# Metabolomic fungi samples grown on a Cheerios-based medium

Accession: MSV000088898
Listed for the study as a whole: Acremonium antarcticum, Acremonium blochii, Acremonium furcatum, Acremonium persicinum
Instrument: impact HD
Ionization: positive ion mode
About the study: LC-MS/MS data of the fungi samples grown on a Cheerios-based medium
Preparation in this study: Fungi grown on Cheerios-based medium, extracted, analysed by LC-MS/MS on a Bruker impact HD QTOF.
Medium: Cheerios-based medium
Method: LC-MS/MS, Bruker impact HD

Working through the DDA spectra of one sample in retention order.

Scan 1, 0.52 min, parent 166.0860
79.054(5) C6H7+ from *c1ccccc1
91.056(6)
93.069(6) C7H9+ from *Cc1ccccc1
95.049(9) C6H7O+ (loss of C3H5NO)
103.055(45) C8H7+ (loss of CH5NO2)
105.043(9)
109.066(6)
120.080(100) C8H10N+ phenylalanine immonium
121.078(5)
123.079(15)
138.054(8)
Annotation?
Neutral formula C9H11NO2 ([M+H]+); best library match Phenylalanine, SMILES NC(Cc1ccccc1)C(=O)O.

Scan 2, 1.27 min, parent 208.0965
103.053(22) C8H7+
105.068(7)
107.047(10)
120.044(13) C7H6NO+ (loss of C4H8O2)
130.065(19) C9H8N+ (loss of C2H6O3)
131.049(12) C9H7O+ (loss of C2H7NO2)
133.052(52)
148.039(100) C8H6NO2+ (loss of C3H8O)
148.075(23) C9H10NO+ (loss of C2H4O2)
149.045(15)
158.060(10) C10H8NO+ (loss of CH6O2)
161.047(24)
162.055(16) C9H8NO2+ (loss of C2H6O)
176.070(18) C10H10NO2+ (loss of CH4O)
Which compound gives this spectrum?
C11H14NO3+; most likely C11H13NO3 as [M+H]+. No structure assigned.

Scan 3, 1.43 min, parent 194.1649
94.064(7) C6H8N+
109.075(4) C6H9N2+ (loss of C5H11N)
111.092(69) C6H11N2+ (loss of C5H9N)
125.107(45) C7H13N2+ (loss of C4H7N)
126.115(100)
127.120(11)
128.943(4)
137.096(9)
138.066(8)
194.165(4) C11H20N3+ precursor
Annotation?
The ion is C11H20N3+.

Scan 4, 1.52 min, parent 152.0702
65.038(8) C5H5+ (loss of C3H5NO2)
92.050(26) C6H6N+ (loss of C2H4O2)
93.033(22) C6H5O+ (loss of C2H5NO)
93.054(5)
105.043(9)
110.059(100) C6H8NO+ (loss of C2H2O)
111.065(6)
129.038(5)
What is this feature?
C8H10NO2+; most likely C8H9NO2 as [M+H]+. No structure assigned.
Ranked candidates for C8H9NO2 [M+H]+: Acetaminophen, CC(=O)Nc1ccc(O)cc1 0.43; 2-Acetamidophenol, CC(=O)Nc1ccccc1O 0.18; other 0.39

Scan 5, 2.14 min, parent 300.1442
105.069(40) C8H9+
135.080(100) C9H11O+
145.064(34) C10H9O+
145.102(44) C11H13+
147.080(36) C10H11O+
156.065(32) C7H10NO3+
159.080(54) C11H11O+
161.096(48) C11H13O+
163.074(70) C10H11O2+
173.095(40) C12H13O+
176.072(45)
177.090(61) C11H13O2+
203.094(55)
209.080(77)
What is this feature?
Formula only (level 4): C14H21NO6, [M+H]+.

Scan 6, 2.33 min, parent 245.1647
84.080(40) C5H10N+
91.054(34) C7H7+
98.096(4) C6H12N+
109.065(4) C7H9O+
117.070(21) C9H9+
120.080(10) C8H10N+
123.081(5)
126.115(6)
134.096(24) C9H12N+
200.143(19) C14H18N+ (loss of CH3NO)
217.170(100) C14H21N2+ (loss of CO)
218.172(12)
What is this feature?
C15H21N2O+; most likely C15H20N2O as [M+H]+. No structure assigned.
Ranked candidates for C15H20N2O [M+H]+: Verruculotoxin, OC1=NC(Cc2ccccc2)CN2CCCCC12 0.36; other 0.64

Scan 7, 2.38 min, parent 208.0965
103.054(34) C8H7+
105.069(15) C8H9+
120.043(21) C7H6NO+ (loss of C4H8O2)
120.079(14)
130.064(17) C9H8N+ (loss of C2H6O3)
133.052(69)
134.060(17) C8H8NO+ (loss of C3H6O2)
148.039(100) C8H6NO2+ (loss of C3H8O)
148.075(24) C9H10NO+ (loss of C2H4O2)
149.045(19)
158.059(10) C10H8NO+ (loss of CH6O2)
161.048(25)
162.056(26) C9H8NO2+ (loss of C2H6O)
176.073(16)
Which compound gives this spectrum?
C11H14NO3+; most likely C11H13NO3 as [M+H]+. No structure assigned.

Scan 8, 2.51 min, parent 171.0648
66.047(11)
79.055(10)
82.041(83)
83.048(18) C5H7O+ (loss of C3H4O3)
93.033(30) C6H5O+ (loss of C2H6O3)
94.041(26)
97.065(52) C6H9O+ (loss of C2H2O3)
105.046(12)
110.036(100)
111.041(26)
121.028(17) C7H5O2+ (loss of CH6O2)
123.078(25)
125.059(73) C7H9O2+ (loss of CH2O2)
126.063(9)
Which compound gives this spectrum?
C8H11O4+; most likely C8H10O4 as [M+H]+. No structure assigned.
Ranked candidates for C8H10O4 [M+H]+: Penicillic acid, C=C(C)C(=O)C(=CC(=O)O)OC 0.47; 5-hydroxy-4-methoxy-5-prop-1-en-2-ylfuran-2-one, C=C(C)C1(O)OC(=O)C=C1OC 0.08; Aspersclerotiorone G, C=C(OC)C1(O)OC(=O)C=C1C 0.06; 3-methoxy-6,6-dimethylpyran-2,5-dione, COC1=CC(=O)C(C)(C)OC1=O 0.05; other 0.34

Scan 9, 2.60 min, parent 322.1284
131.084(48) C10H11+
133.063(63) C9H9O+
159.079(58)
161.058(100) C10H9O2+
174.091(35) C11H12NO+
176.071(34) C10H10NO2+
178.087(34) C10H12NO2+
187.077(33)
191.058(33)
202.049(37) C11H8NO3+
202.086(66) C12H12NO2+
203.091(37) C9H15O5+
220.060(52) C11H10NO4+
220.096(36) C12H14NO3+
Identity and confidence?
The ion is C16H20NO6+.

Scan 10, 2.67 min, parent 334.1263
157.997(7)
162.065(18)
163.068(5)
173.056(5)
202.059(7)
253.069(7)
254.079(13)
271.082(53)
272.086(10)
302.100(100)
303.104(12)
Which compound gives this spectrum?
No confident match or formula.

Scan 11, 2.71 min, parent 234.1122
133.064(7) C9H9O+
147.044(9) C9H7O2+ (loss of C4H9NO)
157.063(4) C11H9O+ (loss of C2H7NO2)
160.075(24) C10H10NO+ (loss of C3H6O2)
171.043(8) C11H7O2+ (loss of C2H9NO)
175.060(9)
186.095(4)
188.070(100) C11H10NO2+ (loss of C2H6O)
189.073(8)
202.085(45) C12H12NO2+ (loss of CH4O)
203.092(33)
204.099(5)
What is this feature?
C13H16NO3+; most likely C13H15NO3 as [M+H]+. No structure assigned.

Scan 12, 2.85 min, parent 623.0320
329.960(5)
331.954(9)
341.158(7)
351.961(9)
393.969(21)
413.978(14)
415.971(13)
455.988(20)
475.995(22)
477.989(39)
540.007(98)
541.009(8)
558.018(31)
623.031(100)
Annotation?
Unassigned.

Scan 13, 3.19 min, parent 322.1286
105.069(43) C8H9+
131.084(27) C10H11+
133.064(90) C9H9O+
159.080(32) C11H11O+
161.059(100) C10H9O2+
174.091(27) C11H12NO+
187.075(29) C12H11O2+
191.058(28)
202.051(38) C11H8NO3+
202.085(44) C12H12NO2+
203.093(38)
219.089(28)
220.060(28) C11H10NO4+
220.096(28) C12H14NO3+
Best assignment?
The ion is C16H20NO6+.

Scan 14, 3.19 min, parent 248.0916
112.039(24) C5H6NO2+
117.069(20) C9H9+
124.039(38) C6H6NO2+
128.061(34)
129.069(39) C10H9+
131.049(25) C9H7O+
140.034(100) C6H6NO3+
149.059(22) C9H9O2+ (loss of C4H5NO2)
155.059(24)
162.054(25) C9H8NO2+ (loss of C4H6O2)
176.071(20) C10H10NO2+ (loss of C3H4O2)
190.049(22) C10H8NO3+ (loss of C3H6O)
200.070(20) C12H10NO2+ (loss of CH4O2)
204.066(30) C11H10NO3+ (loss of C2H4O)
Annotation?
C13H14NO4+; most likely C13H13NO4 as [M+H]+. No structure assigned.

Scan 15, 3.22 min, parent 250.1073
91.054(32) C7H7+
103.053(34) C8H7+
121.028(31) C7H5O2+
121.064(35) C8H9O+
135.043(34) C8H7O2+
148.038(35) C8H6NO2+
149.059(46) C9H9O2+
162.054(44) C9H8NO2+ (loss of C4H8O2)
176.069(58) C10H10NO2+ (loss of C3H6O2)
186.054(42) C11H8NO2+ (loss of C2H8O2)
190.050(91) C10H8NO3+ (loss of C3H8O)
204.066(100) C11H10NO3+ (loss of C2H6O)
218.081(29) C12H12NO3+ (loss of CH4O)
219.089(44)
What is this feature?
C13H16NO4+; most likely C13H15NO4 as [M+H]+. No structure assigned.

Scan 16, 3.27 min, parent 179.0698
77.039(5) C6H5+
79.054(19) C6H7+
95.049(6) C6H7O+ (loss of C4H4O2)
103.054(28) C8H7+ (loss of C2H4O3)
105.044(10)
105.070(100) C8H9+ (loss of C2H2O3)
106.073(8)
107.049(12) C7H7O+ (loss of C3H4O2)
115.054(26) C9H7+ (loss of CH2O2 + H2O)
131.049(9) C9H7O+ (loss of CH4O2)
133.064(91) C9H9O+ (loss of CH2O2)
134.067(8)
151.038(9) C8H7O3+ (loss of C2H4)
161.059(19) C10H9O2+ (loss of H2O)
What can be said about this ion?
C10H11O3+; most likely C10H10O3 as [M+H]+. No structure assigned.

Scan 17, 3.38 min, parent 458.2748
81.069(4) C6H9+
99.043(5) C5H7O2+
101.023(9) C4H5O3+
102.091(6) C5H12NO+
123.117(18) C9H15+
129.054(12) C6H9O3+
173.081(29) C8H13O4+
190.109(5)
230.139(100) C11H20NO4+
231.144(8)
256.152(6) C13H22NO4+
458.276(12) C23H40NO8+ precursor
What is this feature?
C23H40NO8+; most likely C23H39NO8 as [M+H]+. No structure assigned.
Ranked candidates for C23H39NO8 [M+H]+: CCOC(=O)CCC(=O)OCCN1C(C)(C)CC(OC(=O)CCC(=O)OCC)CC1(C)C (in silico) 0.22; other 0.78

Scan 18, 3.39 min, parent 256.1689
152.062(22)
165.069(23)
166.077(15)
167.085(100) C13H11+ (loss of C4H11NO)
168.088(14)
What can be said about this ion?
The ion is C17H22NO+. Class: Benzene and substituted derivatives.

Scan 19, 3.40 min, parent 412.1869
188.070(23) C11H10NO2+
213.065(14) C12H9N2O2+
214.072(10) C9H12NO5+
231.075(18) C12H11N2O3+
241.062(21) C13H9N2O3+
259.071(23) C13H11N2O4+
269.128(11) C16H17N2O2+
282.123(9) C16H16N3O2+
287.140(13)
310.118(100) C17H16N3O3+
311.123(20)
338.115(23) C18H16N3O4+ (loss of C4H10O)
339.115(8)
356.123(15) C18H18N3O5+ (loss of C4H8)
What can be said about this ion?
C22H26N3O5+; most likely C22H25N3O5 as [M+H]+. No structure assigned.
Ranked candidates: 12,13-dihydroxyfumitremorgin C, COc1ccc2c3c([nH]c2c1)C(C=C(C)C)N1C(=O)C2CCCN2C(=O)C1(O)C3O as [M+H]+ 0.23; 12beta-hydroxyverruculogen TR-2, COc1ccc2c3c([nH]c2c1)C(CC(C)(C)O)N1C(=O)C2CCCN2C(=O)C1(O)C3O as [M+H-H2O]+ 0.04; COc1ccc2c3c([nH]c2c1)C(CC(C)(C)O)N1C(=O)C2CCCN2C(=O)C1=C3O as [M+H]+ (in silico) 0.03; other 0.70

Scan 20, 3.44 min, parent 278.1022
103.054(30) C8H7+
104.061(22)
105.070(44) C8H9+
128.060(21)
129.069(25) C10H9+
131.049(38) C9H7O+
132.057(32)
133.064(69) C9H9O+
160.051(28)
161.059(74) C10H9O2+
162.055(27) C9H8NO2+
172.075(29) C11H10NO+
186.055(100) C11H8NO2+ (loss of C3H8O3)
214.050(34) C12H8NO3+ (loss of C2H8O2)
Which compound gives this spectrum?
C14H16NO5+; most likely C14H15NO5 as [M+H]+. No structure assigned.
Ranked candidates for C14H15NO5 [M+H]+: Triticone A, C=C1C(=O)C2(C(=O)N1OC)C(=CCC)C=CC(=O)C2O 0.44; other 0.56

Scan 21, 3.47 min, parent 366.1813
132.044(17) C8H6NO+
138.128(18) C9H16N+
165.066(38) C8H9N2O2+
166.072(16)
167.080(100) C8H11N2O2+
176.107(88) C11H14NO+
179.154(26) C11H19N2+
188.106(16) C12H14NO+
207.149(17) C12H19N2O+
235.144(79) C13H19N2O2+
280.107(37) C16H14N3O2+ (loss of C5H10O)
310.192(26) C19H24N3O+ (loss of C2O2)
321.160(97) C20H21N2O2+ (loss of CH3NO)
322.162(20)
Best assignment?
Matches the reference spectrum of Brevianamide A. Formula C21H23N3O3, ion [M+H]+, structure CC1(C)C2CC34CCCN3C(=O)C2(CC12Nc1ccccc1C2=O)NC4=O.

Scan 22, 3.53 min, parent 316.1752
74.060(19) C3H8NO+
81.071(19)
102.054(36) C4H8NO2+
107.085(29) C8H11+
109.101(29) C8H13+
120.065(34) C4H10NO3+
123.043(18)
123.116(100) C9H15+
133.102(18) C10H13+
149.059(27) C9H9O2+
151.111(61) C10H15O+
179.105(49) C11H15O2+
188.056(19) C7H10NO5+
300.025(22)
Best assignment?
C15H26NO6+; most likely C15H25NO6 as [M+H]+. No structure assigned.

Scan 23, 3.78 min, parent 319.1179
163.075(6) C10H11O2+
165.054(63) C9H9O3+
166.026(5)
166.057(5)
181.049(100) C9H9O4+
182.052(10)
219.064(4) C12H11O4+
223.097(7) C12H15O4+ (loss of C5H4O2)
236.068(6)
251.091(42) C13H15O5+ (loss of C4H4O)
252.095(6)
259.096(4) C15H15O4+ (loss of C2H4O2)
287.092(6) C16H15O5+ (loss of CH4O)
What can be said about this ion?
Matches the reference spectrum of Dechlorogriseofulvin. Formula C17H18O6, ion [M+H]+, structure COC1=CC(=O)CC(C)C12Oc1cc(OC)cc(OC)c1C2=O.

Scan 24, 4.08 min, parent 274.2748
70.066(3) C4H8N+
88.076(9) C4H10NO+
93.069(3) C7H9+
106.086(9) C4H12NO2+
107.084(3) C8H11+
109.066(4)
121.102(3) C9H13+
123.078(4)
124.001(6)
138.017(3)
159.043(3)
207.065(3)
256.262(17) C16H34NO+ (loss of H2O)
274.274(100) C16H36NO2+ precursor
Best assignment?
The ion is C16H36NO2+.
Ranked candidates: Lauryldiethanolamine, CCCCCCCCCCCCN(CCO)CCO as [M+H]+ 0.26; Palmitic acid, CCCCCCCCCCCCCCCC(=O)O as [M+NH4]+ 0.11; other 0.63

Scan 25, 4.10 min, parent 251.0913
119.086(5) C9H11+
147.080(6) C10H11O+
191.070(11) C11H11O3+ (loss of C2H4O2)
205.086(20) C12H13O3+ (loss of CH2O2)
215.070(6) C13H11O3+ (loss of 2 H2O)
233.081(100) C13H13O4+ (loss of H2O)
234.083(11)
251.090(8) C13H15O5+ precursor
Annotation?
Best structure, with high confidence: Citrinin, CC1=C2C(=COC(C)C2C)C(=O)C(C(=O)O)=C1O (C13H14O5, [M+H]+). Class: Benzopyrans.
Ranked candidates for C13H14O5 [M+H]+: Citrinin, CC1=C2C(=COC(C)C2C)C(=O)C(C(=O)O)=C1O 0.99; other 0.01

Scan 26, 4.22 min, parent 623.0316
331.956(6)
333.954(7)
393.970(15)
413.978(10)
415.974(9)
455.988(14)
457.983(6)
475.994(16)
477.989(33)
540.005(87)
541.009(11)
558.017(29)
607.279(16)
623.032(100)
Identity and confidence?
No confident match or formula.

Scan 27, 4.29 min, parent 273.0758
111.045(4) C6H7O2+
189.051(5)
189.089(5) C12H13O2+ (loss of C3O3)
202.062(7)
230.057(18)
245.081(100) C14H13O4+ (loss of CO)
246.083(10)
273.076(40) C15H13O5+ precursor
Identity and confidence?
The ion is C15H13O5+.

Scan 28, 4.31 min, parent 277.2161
91.054(61) C7H7+
93.070(100) C7H9+
95.086(29) C7H11+
105.069(91) C8H9+
107.084(67) C8H11+
119.085(61) C9H11+
121.063(36) C8H9O+
124.002(37)
131.086(34) C10H11+
133.100(90) C10H13+
138.018(32)
147.116(84) C11H15+
157.100(35)
217.194(42) C16H25+ (loss of C2H4O2)
What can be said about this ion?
The ion is C18H29O2+.

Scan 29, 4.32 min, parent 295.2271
79.054(52) C6H7+
81.070(39) C6H9+
91.054(49) C7H7+
93.069(100) C7H9+
105.069(72) C8H9+
107.085(54) C8H11+
119.085(71) C9H11+
121.099(29)
131.084(34) C10H11+
133.101(90) C10H13+
145.100(25) C11H13+
147.116(66) C11H15+
161.096(30) C11H13O+
171.117(25)
Identity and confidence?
The ion is C18H31O3+.

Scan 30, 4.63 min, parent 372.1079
123.080(5)
256.059(7) C14H10NO4+
284.055(30) C15H10NO5+ (loss of C4H8O2)
285.058(5)
298.108(15) C17H16NO4+ (loss of C2H2O3)
300.088(4) C16H14NO5+ (loss of C3H4O2)
308.093(5) C18H14NO4+ (loss of CH2O2 + H2O)
326.103(79) C18H16NO5+ (loss of CH2O2)
327.106(16)
341.091(8)
344.113(100) C18H18NO6+ (loss of CO)
345.116(25)
372.108(38) C19H18NO7+ precursor
Which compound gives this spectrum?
C19H18NO7+; most likely C19H17NO7 as [M+H]+. No structure assigned.
Ranked candidates for C19H17NO7 [M+H]+: CCCCc1cc2c(c(O)c1OC)C(=O)c1[nH]c(C(=O)O)cc(=O)c1C2=O (in silico) 0.11; other 0.89
